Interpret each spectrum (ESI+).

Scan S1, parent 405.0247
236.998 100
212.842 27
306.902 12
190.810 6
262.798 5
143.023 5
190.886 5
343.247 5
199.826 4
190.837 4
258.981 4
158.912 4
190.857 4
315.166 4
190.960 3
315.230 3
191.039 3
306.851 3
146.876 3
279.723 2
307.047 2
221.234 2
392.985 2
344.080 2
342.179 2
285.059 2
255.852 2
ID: No confident match or formula. Observed at 64 s.

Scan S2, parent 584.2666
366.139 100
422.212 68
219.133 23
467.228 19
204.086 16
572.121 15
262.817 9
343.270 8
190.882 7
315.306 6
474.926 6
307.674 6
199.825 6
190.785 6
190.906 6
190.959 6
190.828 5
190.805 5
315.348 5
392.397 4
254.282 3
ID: Unassigned. Observed at 153 s.

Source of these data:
Species: Homo sapiens
Instrument: LTQ Orbitrap
Sample: time: 48 h; treatment: bilberry (Vaccinium myrtillus) supplement; material: urine; method: positive ionization, DDA, LTQ Orbitrap
Data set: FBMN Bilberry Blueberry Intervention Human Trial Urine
